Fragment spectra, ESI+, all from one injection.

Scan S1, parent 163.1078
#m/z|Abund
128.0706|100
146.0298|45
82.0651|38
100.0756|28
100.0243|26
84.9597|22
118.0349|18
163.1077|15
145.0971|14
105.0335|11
C6H15N2O3+; most likely C6H14N2O3 as [M+H]+. No structure assigned. Eluted at 0.5 min.
Ranked candidates for C6H14N2O3 [M+H]+: 0.37 5-hydroxylysine, NCC(O)CCC(N)C(=O)O | 0.05 2,6-diamino-6-hydroxyhexanoic acid, NC(O)CCCC(N)C(=O)O | 0.58 something else

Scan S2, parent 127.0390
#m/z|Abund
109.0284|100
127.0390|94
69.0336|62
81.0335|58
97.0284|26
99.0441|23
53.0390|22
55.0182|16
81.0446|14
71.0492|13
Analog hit: Monomethyl glutaric acid | COC(=O)CCCC(=O)O | [M+H-H2O]+ | delta -2.0157 | -H2. Ion formula C6H7O3+. The link is tentative. Eluted at 0.7 min.

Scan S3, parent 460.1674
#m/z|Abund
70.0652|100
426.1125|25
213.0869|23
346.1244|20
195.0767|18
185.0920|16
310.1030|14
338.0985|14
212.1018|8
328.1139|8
C17H26N5O10+; most likely C17H25N5O10 as [M+H]+. No structure assigned. Eluted at 1.4 min.
Ranked candidates for C17H25N5O10 [M+H]+: 0.20 NC(=O)CC(N)C(=O)N1CCCC1C(=O)NC(CC(=O)O)C(=O)NC(CC(=O)O)C(=O)O (in silico) | 0.80 something else

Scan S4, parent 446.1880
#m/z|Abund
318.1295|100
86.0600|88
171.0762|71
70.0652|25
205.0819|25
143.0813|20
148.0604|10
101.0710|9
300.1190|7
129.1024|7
C17H28N5O9+; most likely C17H27N5O9 as [M+H]+. No structure assigned. Eluted at 1.5 min.
Ranked candidates for C17H27N5O9 [M+H]+: 0.11 CC(NC(=O)CN)C(=O)N1CC(O)CC1C(=O)NCC(=O)NC(CCC(=O)O)C(=O)O (in silico) | 0.89 something else

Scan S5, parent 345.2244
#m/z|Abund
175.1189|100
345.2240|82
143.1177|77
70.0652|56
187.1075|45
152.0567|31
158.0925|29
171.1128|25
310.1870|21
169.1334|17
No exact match. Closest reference: isoleucylarginine, CCC(C)C(N)C(=O)NC(CCCN=C(N)N)C(=O)O ([M+H]+ 288.2030), shifted by +57.0215 (+C2H3NO). Likely C14H28N6O4, observed as [M+H]+. The formula is firmer than the structure. Eluted at 1.6 min.

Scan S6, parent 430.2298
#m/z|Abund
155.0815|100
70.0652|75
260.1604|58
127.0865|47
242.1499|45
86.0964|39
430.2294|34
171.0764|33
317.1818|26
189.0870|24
C18H32N5O7+; most likely C18H31N5O7 as [M+H]+. No structure assigned. Eluted at 2.4 min.

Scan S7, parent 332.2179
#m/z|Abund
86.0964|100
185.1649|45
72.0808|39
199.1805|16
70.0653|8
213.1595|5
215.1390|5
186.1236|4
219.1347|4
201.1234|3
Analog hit: H-Leu-Ile-OH | CCC(C)C(NC(=O)C(N)CC(C)C)C(=O)O | [M+H]+ | delta +87.0320 | +C3H5NO2. Ion C15H30N3O5+, neutral C15H29N3O5. The scaffold is a hypothesis. Eluted at 2.5 min.

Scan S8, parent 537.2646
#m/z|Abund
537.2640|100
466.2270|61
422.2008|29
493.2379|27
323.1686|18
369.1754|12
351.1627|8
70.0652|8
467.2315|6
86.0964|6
C22H38N6NaO8+; most likely C22H38N6O8 as [M+Na]+. No structure assigned. Eluted at 2.6 min.

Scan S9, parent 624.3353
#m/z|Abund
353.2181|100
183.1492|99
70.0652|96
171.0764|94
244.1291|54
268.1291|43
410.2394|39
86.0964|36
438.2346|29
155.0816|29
C28H46N7O9+; most likely C28H45N7O9 as [M+H]+. No structure assigned. Eluted at 2.8 min.

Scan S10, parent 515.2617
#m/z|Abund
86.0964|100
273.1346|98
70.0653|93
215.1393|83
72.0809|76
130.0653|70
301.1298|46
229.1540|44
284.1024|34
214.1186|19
C25H35N6O6+; most likely C25H34N6O6 as [M+H]+. No structure assigned. Eluted at 3.4 min.
Ranked candidates for C25H34N6O6 [M+H]+: 0.23 CC(C)C(NC(=O)C(Cc1c[nH]c2ccccc12)NC(=O)C(N)CC(N)=O)C(=O)N1CCCC1C(=O)O (in silico) | 0.77 something else

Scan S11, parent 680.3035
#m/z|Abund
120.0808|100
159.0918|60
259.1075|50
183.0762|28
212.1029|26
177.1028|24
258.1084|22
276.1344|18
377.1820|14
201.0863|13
C33H42N7O9+; most likely C33H41N7O9 as [M+H]+. No structure assigned. Likely class: Polypeptides. Eluted at 3.6 min.
Ranked candidates for C33H41N7O9 [M+H]+: 0.17 CC(NC(=O)C(Cc1c[nH]c2ccccc12)NC(=O)C(Cc1ccccc1)NC(=O)CNC(=O)C(C)NC(=O)C(N)CCC(=O)O)C(=O)O (in silico) | 0.83 something else

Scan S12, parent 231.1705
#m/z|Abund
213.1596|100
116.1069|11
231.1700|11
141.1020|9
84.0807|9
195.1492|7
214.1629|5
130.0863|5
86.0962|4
Composition C11H23N2O3+; not identified further. Eluted at 3.7 min.

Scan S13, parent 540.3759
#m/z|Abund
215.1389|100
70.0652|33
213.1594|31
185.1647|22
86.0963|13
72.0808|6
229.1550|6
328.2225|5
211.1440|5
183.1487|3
C27H50N5O6+; most likely C27H49N5O6 as [M+H]+. No structure assigned. Likely class: Polypeptides. Eluted at 3.8 min.

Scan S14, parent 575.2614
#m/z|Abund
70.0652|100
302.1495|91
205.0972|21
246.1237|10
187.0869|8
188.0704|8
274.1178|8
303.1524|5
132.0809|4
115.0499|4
Composition C30H35N6O6+; not identified further. Eluted at 3.9 min.

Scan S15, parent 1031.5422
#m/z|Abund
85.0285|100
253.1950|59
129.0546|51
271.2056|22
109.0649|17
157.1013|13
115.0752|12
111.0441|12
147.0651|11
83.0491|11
Composition C51H83O21+; not identified further. Eluted at 4.0 min.
Ranked candidates: 0.29 Protodioscin, CC(CCC1(O)OC2CC3C4CC=C5CC(OC6OC(CO)C(OC7OC(C)C(O)C(O)C7O)C(O)C6OC6OC(C)C(O)C(O)C6O)CCC5(C)C4CCC3(C)C2C1C)COC1OC(CO)C(O)C(O)C1O as [M+H-H2O]+ | 0.06 Pseudoprotodioscin, CC1=C(CCC(C)COC2OC(CO)C(O)C(O)C2O)OC2CC3C4CC=C5CC(OC6OC(CO)C(OC7OC(C)C(O)C(O)C7O)C(O)C6OC6OC(C)C(O)C(O)C6O)CCC5(C)C4CCC3(C)C12 as [M+H]+ | 0.04 CC(CCC1(O)OC2CC3C4CC=C5CC(OC6OC(CO)C(O)C(OC7OC(C)C(O)C(O)C7O)C6OC6OC(C)C(O)C(O)C6O)CCC5(C)C4CCC3(C)C2C1C)COC1OC(CO)C(O)C(O)C1O as [M+H-H2O]+ | 0.61 something else

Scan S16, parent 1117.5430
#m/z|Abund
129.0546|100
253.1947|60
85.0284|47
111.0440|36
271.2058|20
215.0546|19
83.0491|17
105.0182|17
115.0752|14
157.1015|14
Composition C54H85O24+; not identified further. Eluted at 4.1 min.

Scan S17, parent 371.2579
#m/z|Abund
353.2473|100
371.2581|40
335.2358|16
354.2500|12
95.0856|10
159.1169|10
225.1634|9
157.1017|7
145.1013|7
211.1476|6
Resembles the [M+H-2H2O]+ spectrum of cholic acid (CC(CCC(=O)O)C1CCC2C3C(O)CC4CC(O)CCC4(C)C3CC(O)C12C, m/z 373.2737); the precursor differs by -H2. That gives C24H35O3+. The link is tentative. Eluted at 4.4 min.

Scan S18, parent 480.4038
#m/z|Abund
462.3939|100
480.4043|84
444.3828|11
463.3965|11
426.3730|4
Best ion formula, uncertain: C29H54NO4+. Eluted at 4.8 min.

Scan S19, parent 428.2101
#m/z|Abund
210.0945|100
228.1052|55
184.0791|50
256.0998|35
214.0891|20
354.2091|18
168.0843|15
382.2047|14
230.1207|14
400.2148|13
Best ion formula, uncertain: C21H34NO6S+. Eluted at 5.0 min.

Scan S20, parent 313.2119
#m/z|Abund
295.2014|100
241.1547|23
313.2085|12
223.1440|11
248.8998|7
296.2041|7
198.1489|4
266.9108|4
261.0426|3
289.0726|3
C16H29N2O4+; most likely C16H28N2O4 as [M+H]+. No structure assigned. Eluted at 5.3 min.

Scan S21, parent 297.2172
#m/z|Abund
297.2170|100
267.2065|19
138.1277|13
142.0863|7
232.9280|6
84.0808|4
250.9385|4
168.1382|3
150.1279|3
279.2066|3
Best ion formula, uncertain: C16H29N2O3+. Eluted at 5.5 min.

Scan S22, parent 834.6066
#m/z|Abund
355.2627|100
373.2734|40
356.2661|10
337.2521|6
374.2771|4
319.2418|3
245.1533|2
Best ion formula, uncertain: C48H84NO10+. Eluted at 5.6 min.

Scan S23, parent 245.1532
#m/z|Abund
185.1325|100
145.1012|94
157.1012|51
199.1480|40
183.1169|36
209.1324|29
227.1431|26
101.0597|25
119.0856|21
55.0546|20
Composition C16H21O2+; not identified further. Eluted at 5.7 min.

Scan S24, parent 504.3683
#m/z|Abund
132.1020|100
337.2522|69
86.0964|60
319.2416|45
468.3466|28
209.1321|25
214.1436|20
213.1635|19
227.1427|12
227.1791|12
Composition C30H50NO5+; not identified further. Likely class: Steroids and steroid derivatives. Eluted at 5.9 min.

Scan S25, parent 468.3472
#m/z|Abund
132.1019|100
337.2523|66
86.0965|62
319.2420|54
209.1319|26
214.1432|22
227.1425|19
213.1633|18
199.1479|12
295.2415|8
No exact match. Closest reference: Ile-DCA, CCC(C)C(NC(=O)CCC(C)C1CCC2C3CCC4CC(O)CCC4(C)C3CC(O)C12C)C(=O)O ([M+H-2H2O]+ 470.3629), shifted by -2.0157 (-H2). Ion formula C30H46NO3+. Treat the relationship as a lead only. Possibly an in-source product of S24. Eluted at 5.9 min.

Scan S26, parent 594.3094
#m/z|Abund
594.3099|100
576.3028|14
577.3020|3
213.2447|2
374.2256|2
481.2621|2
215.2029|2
C31H42FN7O2P+ fits the precursor and fragments; [M+H]+ of C31H41FN7O2P. Structure not assigned. Eluted at 6.0 min.

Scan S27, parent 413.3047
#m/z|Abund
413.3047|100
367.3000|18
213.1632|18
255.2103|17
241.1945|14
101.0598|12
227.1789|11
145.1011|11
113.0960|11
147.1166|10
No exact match. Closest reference: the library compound, CC(C=CC(=O)O)C1CCC2C3CCC4CC(O)CCC4(C)C3CC(O)C12C ([M+H-2H2O]+ 355.2632), shifted by +58.0419 (+C3H6O). That gives C27H41O3+. Treat the relationship as a lead only. Eluted at 6.0 min.

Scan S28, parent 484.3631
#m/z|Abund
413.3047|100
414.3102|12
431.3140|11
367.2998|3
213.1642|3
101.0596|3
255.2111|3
[M+NH4]+ of C27H46O6: CC(CCCC(CO)C(=O)O)C1CCC2C3C(O)CC4CC(O)CCC4(C)C3CC(O)C12C, or an isomer much like it. Eluted at 6.0 min.
Ranked candidates for C27H46O6 [M+NH4]+: 0.24 CC(CCC(O)C(C)C(=O)O)C1CCC2C3C(O)CC4CC(O)CCC4(C)C3CC(O)C12C | 0.13 CC(CCCC(CO)C(=O)O)C1CCC2C3C(O)CC4CC(O)CCC4(C)C3CC(O)C12C | 0.04 CC(CC(O)CC(C)C1CCC2C3C(O)CC4CC(O)CCC4(C)C3CC(O)C12C)C(=O)O | 0.03 CC(CCCC(C)C1CCC2C3C(O)CC4CC(O)C(O)CC4(C)C3CC(O)C12C)C(=O)O | 0.56 something else

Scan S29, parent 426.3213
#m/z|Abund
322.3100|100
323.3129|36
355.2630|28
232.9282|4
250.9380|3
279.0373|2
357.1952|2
Composition C24H44NO5+; not identified further. Eluted at 7.0 min.

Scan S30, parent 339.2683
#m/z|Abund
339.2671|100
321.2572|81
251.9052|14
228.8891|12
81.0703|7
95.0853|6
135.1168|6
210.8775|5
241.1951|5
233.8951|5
Best ion formula, uncertain: C24H35O+. Eluted at 7.0 min.

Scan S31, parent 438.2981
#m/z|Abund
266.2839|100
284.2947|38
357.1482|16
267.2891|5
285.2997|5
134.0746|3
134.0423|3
C21H45NO6P+; most likely C21H44NO6P as [M+H]+. No structure assigned. Likely class: Glycerophospholipids. Eluted at 7.2 min.

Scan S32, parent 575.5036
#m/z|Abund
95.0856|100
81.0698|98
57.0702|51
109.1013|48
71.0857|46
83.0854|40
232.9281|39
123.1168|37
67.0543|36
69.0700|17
C37H67O4+; most likely C37H68O5 as [M+H-H2O]+. No structure assigned. Eluted at 12.1 min.

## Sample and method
Source given for the study: Mammalia
Acquired on: Q Exactive
Sample metadata: material: in vitro digested food; extract: 50% methanol; method: LC-MS/MS, Q Exactive, DDA
Title: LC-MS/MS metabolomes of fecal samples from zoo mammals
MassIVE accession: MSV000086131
